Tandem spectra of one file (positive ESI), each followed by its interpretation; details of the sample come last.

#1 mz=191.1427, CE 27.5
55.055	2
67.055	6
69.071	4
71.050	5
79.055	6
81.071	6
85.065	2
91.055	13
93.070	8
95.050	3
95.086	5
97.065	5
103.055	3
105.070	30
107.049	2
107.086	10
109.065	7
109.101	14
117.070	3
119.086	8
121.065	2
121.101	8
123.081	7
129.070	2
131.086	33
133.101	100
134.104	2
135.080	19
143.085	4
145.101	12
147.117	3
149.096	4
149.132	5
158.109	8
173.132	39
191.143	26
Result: The ion is C13H19O+.
Peaks:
- 191.143: C13H19O+ (precursor)
- 173.132: C13H17+
- 149.132: C11H17+
- 145.101: C11H13+
- 143.085: C11H11+
- 135.080: C9H11O+
- 133.101: C10H13+
- 131.086: C10H11+
- 123.081: C8H11O+
- 121.101: C9H13+
- 119.086: C9H11+
- 109.101: C8H13+
- 109.065: C7H9O+
- 107.086: C8H11+
- 105.070: C8H9+
- 97.065: C6H9O+
- 95.086: C7H11+
- 93.070: C7H9+
- 91.055: C7H7+
- 81.071: C6H9+
- 79.055: C6H7+
- 71.050: C4H7O+
- 67.055: C5H7+

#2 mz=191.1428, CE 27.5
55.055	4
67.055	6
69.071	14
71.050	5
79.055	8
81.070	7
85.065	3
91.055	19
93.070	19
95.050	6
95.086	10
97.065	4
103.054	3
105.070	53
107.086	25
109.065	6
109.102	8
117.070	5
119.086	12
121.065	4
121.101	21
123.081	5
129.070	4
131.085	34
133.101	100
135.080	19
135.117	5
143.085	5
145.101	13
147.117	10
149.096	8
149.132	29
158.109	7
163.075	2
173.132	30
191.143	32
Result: Level 3: related to the [M+H-2H2O]+ ion of Dihydrojasmonic Acid, CCCCCC1C(=O)CCC1CC(=O)O, with +CH2 (+14.0157 Da). Ion formula C13H19O+. Likely change: one more CH2 (methylated form or homolog). The scaffold is a hypothesis.
Peaks:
- 191.143: C13H19O+ (precursor)
- 173.132: C13H17+
- 149.132: C11H17+
- 149.096: C10H13O+
- 147.117: C11H15+
- 145.101: C11H13+
- 143.085: C11H11+
- 135.117: C10H15+
- 135.080: C9H11O+
- 133.101: C10H13+
- 131.085: C10H11+
- 129.070: C10H9+
- 123.081: C8H11O+
- 121.101: C9H13+
- 121.065: C8H9O+
- 119.086: C9H11+
- 117.070: C9H9+
- 109.102: C8H13+
- 109.065: C7H9O+
- 107.086: C8H11+
- 105.070: C8H9+
- 103.054: C8H7+
- 97.065: C6H9O+
- 95.086: C7H11+
- 95.050: C6H7O+
- 93.070: C7H9+
- 91.055: C7H7+
- 85.065: C5H9O+
- 81.070: C6H9+
- 79.055: C6H7+
- 71.050: C4H7O+
- 69.071: C5H9+
- 67.055: C5H7+
- 55.055: C4H7+

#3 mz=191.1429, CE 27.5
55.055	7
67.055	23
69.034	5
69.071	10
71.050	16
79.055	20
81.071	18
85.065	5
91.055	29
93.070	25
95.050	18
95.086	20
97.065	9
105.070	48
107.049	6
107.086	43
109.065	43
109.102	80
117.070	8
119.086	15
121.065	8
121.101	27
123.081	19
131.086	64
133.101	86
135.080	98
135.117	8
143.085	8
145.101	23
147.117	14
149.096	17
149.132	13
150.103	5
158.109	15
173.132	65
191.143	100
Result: The ion is C13H19O+.
Candidates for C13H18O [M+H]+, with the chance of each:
- 4-(2,6,6-trimethylcyclohex-2-en-1-ylidene)but-3-en-2-one, CC(=O)C=C=C1C(C)=CCCC1(C)C: 0.23
- 4-(6,6-dimethyl-2-bicyclo[3.1.1]hept-2-enyl)but-3-en-2-one, CC(=O)C=CC1=CCC2CC1C2(C)C: 0.08
- none of these: 0.69
Peaks:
- 191.143: C13H19O+ (precursor)
- 173.132: C13H17+
- 158.109: C12H14+•
- 149.132: C11H17+
- 149.096: C10H13O+
- 147.117: C11H15+
- 145.101: C11H13+
- 143.085: C11H11+
- 135.117: C10H15+
- 135.080: C9H11O+
- 133.101: C10H13+
- 131.086: C10H11+
- 123.081: C8H11O+
- 121.101: C9H13+
- 121.065: C8H9O+
- 119.086: C9H11+
- 117.070: C9H9+
- 109.102: C8H13+
- 109.065: C7H9O+
- 107.086: C8H11+
- 107.049: C7H7O+
- 105.070: C8H9+
- 97.065: C6H9O+
- 95.086: C7H11+
- 95.050: C6H7O+
- 93.070: C7H9+
- 91.055: C7H7+
- 85.065: C5H9O+
- 81.071: C6H9+
- 79.055: C6H7+
- 71.050: C4H7O+
- 69.071: C5H9+
- 69.034: C4H5O+
- 67.055: C5H7+
- 55.055: C4H7+

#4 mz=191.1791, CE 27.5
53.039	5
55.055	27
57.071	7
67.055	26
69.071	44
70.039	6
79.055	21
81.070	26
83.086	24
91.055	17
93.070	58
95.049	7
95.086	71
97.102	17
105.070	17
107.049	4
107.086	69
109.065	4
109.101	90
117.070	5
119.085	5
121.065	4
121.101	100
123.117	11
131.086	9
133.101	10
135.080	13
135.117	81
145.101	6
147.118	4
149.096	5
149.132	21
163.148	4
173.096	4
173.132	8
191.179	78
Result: The ion is C14H23+.
Peaks:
- 191.179: C14H23+ (precursor)
- 163.148: C12H19+
- 149.132: C11H17+
- 135.117: C10H15+
- 133.101: C10H13+
- 123.117: C9H15+
- 121.101: C9H13+
- 119.085: C9H11+
- 109.101: C8H13+
- 107.086: C8H11+
- 105.070: C8H9+
- 97.102: C7H13+
- 95.086: C7H11+
- 93.070: C7H9+
- 91.055: C7H7+
- 83.086: C6H11+
- 81.070: C6H9+
- 79.055: C6H7+
- 69.071: C5H9+
- 67.055: C5H7+
- 57.071: C4H9+
- 55.055: C4H7+
- 53.039: C4H5+

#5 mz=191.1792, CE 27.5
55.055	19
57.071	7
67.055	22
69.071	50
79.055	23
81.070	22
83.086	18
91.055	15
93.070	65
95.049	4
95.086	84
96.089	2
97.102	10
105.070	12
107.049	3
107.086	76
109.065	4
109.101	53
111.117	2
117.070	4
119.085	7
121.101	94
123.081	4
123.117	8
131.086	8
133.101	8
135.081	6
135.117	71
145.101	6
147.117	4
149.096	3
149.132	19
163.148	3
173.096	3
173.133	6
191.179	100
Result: The ion is C14H23+.
Peaks:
- 191.179: C14H23+ (precursor)
- 149.132: C11H17+
- 147.117: C11H15+
- 135.117: C10H15+
- 133.101: C10H13+
- 123.117: C9H15+
- 121.101: C9H13+
- 119.085: C9H11+
- 109.101: C8H13+
- 107.086: C8H11+
- 105.070: C8H9+
- 97.102: C7H13+
- 95.086: C7H11+
- 93.070: C7H9+
- 91.055: C7H7+
- 83.086: C6H11+
- 81.070: C6H9+
- 79.055: C6H7+
- 69.071: C5H9+
- 67.055: C5H7+
- 57.071: C4H9+
- 55.055: C4H7+

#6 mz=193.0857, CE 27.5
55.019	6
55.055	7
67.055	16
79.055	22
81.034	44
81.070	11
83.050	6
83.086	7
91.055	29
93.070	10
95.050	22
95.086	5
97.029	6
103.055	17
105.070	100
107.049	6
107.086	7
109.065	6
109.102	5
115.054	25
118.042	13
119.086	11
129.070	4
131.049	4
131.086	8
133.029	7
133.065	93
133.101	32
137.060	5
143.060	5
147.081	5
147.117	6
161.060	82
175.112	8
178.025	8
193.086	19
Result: The ion is C11H13O3+.
Peaks:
- 193.086: C11H13O3+ (precursor)
- 161.060: C10H9O2+
- 147.081: C10H11O+
- 137.060: C8H9O2+
- 133.065: C9H9O+
- 133.029: C8H5O2+
- 131.086: C10H11+
- 131.049: C9H7O+
- 129.070: C10H9+
- 119.086: C9H11+
- 118.042: C8H6O+•
- 115.054: C9H7+
- 109.102: C8H13+
- 109.065: C7H9O+
- 107.086: C8H11+
- 107.049: C7H7O+
- 105.070: C8H9+
- 103.055: C8H7+
- 97.029: C5H5O2+
- 95.086: C7H11+
- 95.050: C6H7O+
- 93.070: C7H9+
- 91.055: C7H7+
- 83.050: C5H7O+
- 81.070: C6H9+
- 81.034: C5H5O+
- 79.055: C6H7+
- 67.055: C5H7+
- 55.055: C4H7+
- 55.019: C3H3O+

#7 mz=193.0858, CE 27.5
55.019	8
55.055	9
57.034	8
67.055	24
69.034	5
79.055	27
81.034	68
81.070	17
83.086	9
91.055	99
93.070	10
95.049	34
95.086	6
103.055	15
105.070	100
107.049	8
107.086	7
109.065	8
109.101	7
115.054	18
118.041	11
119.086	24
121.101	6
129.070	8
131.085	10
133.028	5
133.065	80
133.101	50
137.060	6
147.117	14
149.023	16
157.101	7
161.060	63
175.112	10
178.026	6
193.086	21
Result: The ion is C11H13O3+.
Peaks:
- 193.086: C11H13O3+ (precursor)
- 161.060: C10H9O2+
- 149.023: C8H5O3+
- 137.060: C8H9O2+
- 133.065: C9H9O+
- 133.028: C8H5O2+
- 131.085: C10H11+
- 129.070: C10H9+
- 121.101: C9H13+
- 119.086: C9H11+
- 118.041: C8H6O+•
- 115.054: C9H7+
- 109.101: C8H13+
- 109.065: C7H9O+
- 107.086: C8H11+
- 107.049: C7H7O+
- 105.070: C8H9+
- 103.055: C8H7+
- 95.086: C7H11+
- 95.049: C6H7O+
- 93.070: C7H9+
- 91.055: C7H7+
- 81.070: C6H9+
- 81.034: C5H5O+
- 79.055: C6H7+
- 69.034: C4H5O+
- 67.055: C5H7+
- 57.034: C3H5O+
- 55.055: C4H7+
- 55.019: C3H3O+

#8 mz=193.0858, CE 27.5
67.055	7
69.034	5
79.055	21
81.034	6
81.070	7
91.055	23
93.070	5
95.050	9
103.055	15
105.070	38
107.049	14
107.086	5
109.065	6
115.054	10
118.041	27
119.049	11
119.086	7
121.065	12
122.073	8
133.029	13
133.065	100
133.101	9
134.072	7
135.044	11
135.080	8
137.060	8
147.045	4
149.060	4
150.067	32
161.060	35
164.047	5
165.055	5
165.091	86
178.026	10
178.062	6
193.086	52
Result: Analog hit: 1-acetyl-2,4-dimethoxybenzene | COc1ccc(C(C)=O)c(OC)c1 | [M+H-H2O]+ | delta +30.0106 | +CH2O. That gives C11H13O3+. The link is tentative.
Peaks:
- 193.086: C11H13O3+ (precursor)
- 165.091: C10H13O2+
- 161.060: C10H9O2+
- 150.067: C9H10O2+•
- 149.060: C9H9O2+
- 147.045: C9H7O2+
- 137.060: C8H9O2+
- 135.080: C9H11O+
- 133.065: C9H9O+
- 121.065: C8H9O+
- 119.049: C8H7O+
- 118.041: C8H6O+•
- 115.054: C9H7+
- 109.065: C7H9O+
- 107.086: C8H11+
- 107.049: C7H7O+
- 105.070: C8H9+
- 103.055: C8H7+
- 95.050: C6H7O+
- 91.055: C7H7+
- 79.055: C6H7+

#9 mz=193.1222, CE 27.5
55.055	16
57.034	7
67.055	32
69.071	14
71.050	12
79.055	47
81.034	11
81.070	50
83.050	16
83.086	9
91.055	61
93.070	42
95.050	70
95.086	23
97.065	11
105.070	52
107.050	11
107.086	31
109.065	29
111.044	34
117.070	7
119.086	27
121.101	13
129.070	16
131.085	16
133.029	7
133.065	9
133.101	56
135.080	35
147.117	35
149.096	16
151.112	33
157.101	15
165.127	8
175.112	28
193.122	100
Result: The ion is C12H17O2+.
Peaks:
- 193.122: C12H17O2+ (precursor)
- 175.112: C12H15O+
- 165.127: C11H17O+
- 157.101: C12H13+
- 151.112: C10H15O+
- 149.096: C10H13O+
- 147.117: C11H15+
- 135.080: C9H11O+
- 133.101: C10H13+
- 133.065: C9H9O+
- 131.085: C10H11+
- 129.070: C10H9+
- 121.101: C9H13+
- 119.086: C9H11+
- 117.070: C9H9+
- 111.044: C6H7O2+
- 109.065: C7H9O+
- 107.086: C8H11+
- 107.050: C7H7O+
- 105.070: C8H9+
- 97.065: C6H9O+
- 95.086: C7H11+
- 95.050: C6H7O+
- 93.070: C7H9+
- 91.055: C7H7+
- 83.086: C6H11+
- 83.050: C5H7O+
- 81.070: C6H9+
- 81.034: C5H5O+
- 79.055: C6H7+
- 71.050: C4H7O+
- 69.071: C5H9+
- 67.055: C5H7+
- 57.034: C3H5O+
- 55.055: C4H7+

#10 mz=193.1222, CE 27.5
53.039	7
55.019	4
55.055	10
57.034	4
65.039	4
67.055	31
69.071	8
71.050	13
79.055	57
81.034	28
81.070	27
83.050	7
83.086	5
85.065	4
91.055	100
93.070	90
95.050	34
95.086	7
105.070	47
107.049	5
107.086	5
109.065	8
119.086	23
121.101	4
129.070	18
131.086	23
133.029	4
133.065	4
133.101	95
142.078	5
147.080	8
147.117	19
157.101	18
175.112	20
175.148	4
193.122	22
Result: The ion is C12H17O2+.
Peaks:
- 193.122: C12H17O2+ (precursor)
- 175.112: C12H15O+
- 157.101: C12H13+
- 147.117: C11H15+
- 147.080: C10H11O+
- 133.101: C10H13+
- 133.065: C9H9O+
- 131.086: C10H11+
- 129.070: C10H9+
- 121.101: C9H13+
- 119.086: C9H11+
- 109.065: C7H9O+
- 107.086: C8H11+
- 107.049: C7H7O+
- 105.070: C8H9+
- 95.086: C7H11+
- 95.050: C6H7O+
- 93.070: C7H9+
- 91.055: C7H7+
- 83.086: C6H11+
- 83.050: C5H7O+
- 81.070: C6H9+
- 81.034: C5H5O+
- 79.055: C6H7+
- 71.050: C4H7O+
- 69.071: C5H9+
- 67.055: C5H7+
- 55.055: C4H7+
- 53.039: C4H5+

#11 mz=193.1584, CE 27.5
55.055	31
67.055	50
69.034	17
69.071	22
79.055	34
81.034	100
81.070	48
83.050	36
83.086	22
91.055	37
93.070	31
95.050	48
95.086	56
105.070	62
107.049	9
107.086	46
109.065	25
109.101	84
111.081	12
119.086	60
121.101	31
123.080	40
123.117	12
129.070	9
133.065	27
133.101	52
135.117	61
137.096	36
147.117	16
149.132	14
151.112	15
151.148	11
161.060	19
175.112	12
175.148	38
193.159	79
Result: The ion is C13H21O+.
Candidates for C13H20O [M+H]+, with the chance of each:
- 2,4,7-Tridecatrienal, CCCCCC=CCC=CC=CC=O: 0.07
- C=CCCCCCCCc1ccco1 (in silico): 0.07
- none of these: 0.86
Peaks:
- 193.159: C13H21O+ (precursor)
- 175.148: C13H19+
- 151.148: C11H19+
- 151.112: C10H15O+
- 149.132: C11H17+
- 147.117: C11H15+
- 137.096: C9H13O+
- 135.117: C10H15+
- 133.101: C10H13+
- 123.117: C9H15+
- 123.080: C8H11O+
- 121.101: C9H13+
- 119.086: C9H11+
- 111.081: C7H11O+
- 109.101: C8H13+
- 109.065: C7H9O+
- 107.086: C8H11+
- 107.049: C7H7O+
- 105.070: C8H9+
- 95.086: C7H11+
- 95.050: C6H7O+
- 93.070: C7H9+
- 91.055: C7H7+
- 83.086: C6H11+
- 83.050: C5H7O+
- 81.070: C6H9+
- 81.034: C5H5O+
- 79.055: C6H7+
- 69.071: C5H9+
- 69.034: C4H5O+
- 67.055: C5H7+
- 55.055: C4H7+

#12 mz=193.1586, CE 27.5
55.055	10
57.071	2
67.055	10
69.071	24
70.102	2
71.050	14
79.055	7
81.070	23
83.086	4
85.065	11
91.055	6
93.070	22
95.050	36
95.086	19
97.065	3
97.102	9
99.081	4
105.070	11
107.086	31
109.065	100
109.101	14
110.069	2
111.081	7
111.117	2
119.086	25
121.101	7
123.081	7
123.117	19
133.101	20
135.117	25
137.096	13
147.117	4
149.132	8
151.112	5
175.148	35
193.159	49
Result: The ion is C13H21O+.
Candidates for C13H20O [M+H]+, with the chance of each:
- Ionone, CC(=O)C=CC1C(C)=CCCC1(C)C: 0.39
- pseudoionone, CC(=O)C=CC=C(C)CCC=C(C)C: 0.10
- 7-methyl-4-propan-2-yl-1,3,3a,4,5,7a-hexahydroinden-2-one, CC1=CCC(C(C)C)C2CC(=O)CC12: 0.04
- none of these: 0.47
Peaks:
- 193.159: C13H21O+ (precursor)
- 175.148: C13H19+
- 151.112: C10H15O+
- 149.132: C11H17+
- 137.096: C9H13O+
- 135.117: C10H15+
- 133.101: C10H13+
- 123.117: C9H15+
- 123.081: C8H11O+
- 121.101: C9H13+
- 119.086: C9H11+
- 111.081: C7H11O+
- 109.101: C8H13+
- 109.065: C7H9O+
- 107.086: C8H11+
- 105.070: C8H9+
- 97.102: C7H13+
- 95.086: C7H11+
- 95.050: C6H7O+
- 93.070: C7H9+
- 91.055: C7H7+
- 85.065: C5H9O+
- 83.086: C6H11+
- 81.070: C6H9+
- 79.055: C6H7+
- 71.050: C4H7O+
- 69.071: C5H9+
- 67.055: C5H7+
- 55.055: C4H7+

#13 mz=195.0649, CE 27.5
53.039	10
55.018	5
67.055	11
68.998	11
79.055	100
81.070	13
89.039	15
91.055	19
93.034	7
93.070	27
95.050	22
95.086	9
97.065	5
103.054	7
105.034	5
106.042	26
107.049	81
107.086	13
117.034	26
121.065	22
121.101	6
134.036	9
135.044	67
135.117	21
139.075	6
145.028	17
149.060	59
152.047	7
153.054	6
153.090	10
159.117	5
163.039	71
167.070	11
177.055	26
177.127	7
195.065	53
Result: Likely formula C10H10O4 ([M+H]+, ion C10H11O4+).
Peaks:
- 195.065: C10H11O4+ (precursor)
- 177.055: C10H9O3+
- 167.070: C9H11O3+
- 163.039: C9H7O3+
- 153.054: C8H9O3+
- 149.060: C9H9O2+
- 145.028: C9H5O2+
- 139.075: C8H11O2+
- 135.044: C8H7O2+
- 121.065: C8H9O+
- 117.034: C8H5O+
- 107.086: C8H11+
- 107.049: C7H7O+
- 106.042: C7H6O+•
- 105.034: C7H5O+
- 103.054: C8H7+
- 97.065: C6H9O+
- 95.086: C7H11+
- 95.050: C6H7O+
- 93.070: C7H9+
- 93.034: C6H5O+
- 91.055: C7H7+
- 89.039: C7H5+
- 81.070: C6H9+
- 79.055: C6H7+
- 68.998: C3HO2+
- 67.055: C5H7+
- 55.018: C3H3O+
- 53.039: C4H5+

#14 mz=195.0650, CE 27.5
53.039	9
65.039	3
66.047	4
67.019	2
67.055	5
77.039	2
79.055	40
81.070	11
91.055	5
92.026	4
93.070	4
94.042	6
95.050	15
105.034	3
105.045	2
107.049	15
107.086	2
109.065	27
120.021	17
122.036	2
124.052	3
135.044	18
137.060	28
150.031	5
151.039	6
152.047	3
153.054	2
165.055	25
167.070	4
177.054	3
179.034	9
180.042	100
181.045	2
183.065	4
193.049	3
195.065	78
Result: Likely formula C10H10O4 ([M+H]+, ion C10H11O4+).
Peaks:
- 195.065: C10H11O4+ (precursor)
- 180.042: C9H8O4+•
- 179.034: C9H7O4+
- 167.070: C9H11O3+
- 165.055: C9H9O3+
- 151.039: C8H7O3+
- 137.060: C8H9O2+
- 135.044: C8H7O2+
- 120.021: C7H4O2+•
- 109.065: C7H9O+
- 107.049: C7H7O+
- 95.050: C6H7O+
- 93.070: C7H9+
- 91.055: C7H7+
- 81.070: C6H9+
- 79.055: C6H7+
- 67.055: C5H7+
- 53.039: C4H5+

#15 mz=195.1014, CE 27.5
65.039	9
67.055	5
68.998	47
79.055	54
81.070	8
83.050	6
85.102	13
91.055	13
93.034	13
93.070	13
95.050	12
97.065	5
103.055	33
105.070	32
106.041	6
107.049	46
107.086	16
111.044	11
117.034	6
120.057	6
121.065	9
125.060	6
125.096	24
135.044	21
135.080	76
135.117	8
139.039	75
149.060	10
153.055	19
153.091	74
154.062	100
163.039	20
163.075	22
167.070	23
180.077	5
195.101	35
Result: Likely formula C11H14O3 ([M+H]+, ion C11H15O3+).
Candidates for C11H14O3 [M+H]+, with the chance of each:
- Methoxyeugenol, C=CCc1cc(OC)c(O)c(OC)c1: 0.47
- none of these: 0.53
Peaks:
- 195.101: C11H15O3+ (precursor)
- 167.070: C9H11O3+
- 163.075: C10H11O2+
- 154.062: C8H10O3+•
- 153.091: C9H13O2+
- 153.055: C8H9O3+
- 149.060: C9H9O2+
- 139.039: C7H7O3+
- 135.080: C9H11O+
- 135.044: C8H7O2+
- 125.096: C8H13O+
- 125.060: C7H9O2+
- 121.065: C8H9O+
- 117.034: C8H5O+
- 111.044: C6H7O2+
- 107.086: C8H11+
- 107.049: C7H7O+
- 105.070: C8H9+
- 103.055: C8H7+
- 97.065: C6H9O+
- 95.050: C6H7O+
- 93.070: C7H9+
- 93.034: C6H5O+
- 91.055: C7H7+
- 83.050: C5H7O+
- 81.070: C6H9+
- 79.055: C6H7+
- 68.998: C3HO2+
- 67.055: C5H7+
- 65.039: C5H5+

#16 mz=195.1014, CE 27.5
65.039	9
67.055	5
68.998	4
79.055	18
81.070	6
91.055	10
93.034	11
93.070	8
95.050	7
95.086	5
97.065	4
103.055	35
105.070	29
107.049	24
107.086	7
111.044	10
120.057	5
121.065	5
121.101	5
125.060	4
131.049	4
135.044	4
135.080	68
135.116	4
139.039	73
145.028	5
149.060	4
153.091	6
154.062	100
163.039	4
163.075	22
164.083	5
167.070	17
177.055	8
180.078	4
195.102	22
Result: Likely formula C11H14O3 ([M+H]+, ion C11H15O3+).
Candidates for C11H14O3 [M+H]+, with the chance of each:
- Methoxyeugenol, C=CCc1cc(OC)c(O)c(OC)c1: 0.48
- none of these: 0.52
Peaks:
- 195.102: C11H15O3+ (precursor)
- 167.070: C9H11O3+
- 163.075: C10H11O2+
- 154.062: C8H10O3+•
- 153.091: C9H13O2+
- 139.039: C7H7O3+
- 135.080: C9H11O+
- 135.044: C8H7O2+
- 121.101: C9H13+
- 121.065: C8H9O+
- 111.044: C6H7O2+
- 107.086: C8H11+
- 107.049: C7H7O+
- 105.070: C8H9+
- 103.055: C8H7+
- 95.086: C7H11+
- 95.050: C6H7O+
- 93.070: C7H9+
- 93.034: C6H5O+
- 91.055: C7H7+
- 81.070: C6H9+
- 79.055: C6H7+
- 68.998: C3HO2+
- 67.055: C5H7+
- 65.039: C5H5+

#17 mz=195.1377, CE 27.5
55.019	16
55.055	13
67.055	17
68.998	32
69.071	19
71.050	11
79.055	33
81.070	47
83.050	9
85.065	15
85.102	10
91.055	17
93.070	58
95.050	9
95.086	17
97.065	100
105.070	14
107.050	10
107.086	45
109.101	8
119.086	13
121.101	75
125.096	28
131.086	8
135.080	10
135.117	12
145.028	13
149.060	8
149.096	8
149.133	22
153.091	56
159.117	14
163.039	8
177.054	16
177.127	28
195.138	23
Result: The ion is C12H19O2+.
Peaks:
- 195.138: C12H19O2+ (precursor)
- 177.127: C12H17O+
- 159.117: C12H15+
- 153.091: C9H13O2+
- 149.133: C11H17+
- 149.096: C10H13O+
- 135.117: C10H15+
- 135.080: C9H11O+
- 131.086: C10H11+
- 125.096: C8H13O+
- 121.101: C9H13+
- 119.086: C9H11+
- 109.101: C8H13+
- 107.086: C8H11+
- 107.050: C7H7O+
- 105.070: C8H9+
- 97.065: C6H9O+
- 95.086: C7H11+
- 95.050: C6H7O+
- 93.070: C7H9+
- 91.055: C7H7+
- 85.102: C6H13+
- 85.065: C5H9O+
- 83.050: C5H7O+
- 81.070: C6H9+
- 79.055: C6H7+
- 71.050: C4H7O+
- 69.071: C5H9+
- 68.998: C3HO2+
- 67.055: C5H7+
- 55.055: C4H7+
- 55.019: C3H3O+

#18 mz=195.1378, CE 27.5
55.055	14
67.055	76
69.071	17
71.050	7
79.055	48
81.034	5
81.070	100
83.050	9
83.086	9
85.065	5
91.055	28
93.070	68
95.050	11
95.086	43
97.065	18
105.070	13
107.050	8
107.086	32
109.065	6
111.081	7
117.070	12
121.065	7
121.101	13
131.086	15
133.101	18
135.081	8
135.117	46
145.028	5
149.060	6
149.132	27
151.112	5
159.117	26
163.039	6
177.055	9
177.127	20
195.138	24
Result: The ion is C12H19O2+.
Peaks:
- 195.138: C12H19O2+ (precursor)
- 177.127: C12H17O+
- 159.117: C12H15+
- 151.112: C10H15O+
- 149.132: C11H17+
- 135.117: C10H15+
- 135.081: C9H11O+
- 133.101: C10H13+
- 131.086: C10H11+
- 121.101: C9H13+
- 121.065: C8H9O+
- 117.070: C9H9+
- 111.081: C7H11O+
- 109.065: C7H9O+
- 107.086: C8H11+
- 107.050: C7H7O+
- 105.070: C8H9+
- 97.065: C6H9O+
- 95.086: C7H11+
- 95.050: C6H7O+
- 93.070: C7H9+
- 91.055: C7H7+
- 85.065: C5H9O+
- 83.086: C6H11+
- 83.050: C5H7O+
- 81.070: C6H9+
- 81.034: C5H5O+
- 79.055: C6H7+
- 71.050: C4H7O+
- 69.071: C5H9+
- 67.055: C5H7+
- 55.055: C4H7+

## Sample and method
Species named by the depositors: Oenanthe javanica
MS platform: Q Exactive
Project: Reference metabolome of Oenanthe javanica, several tissues, redundant spectra removed
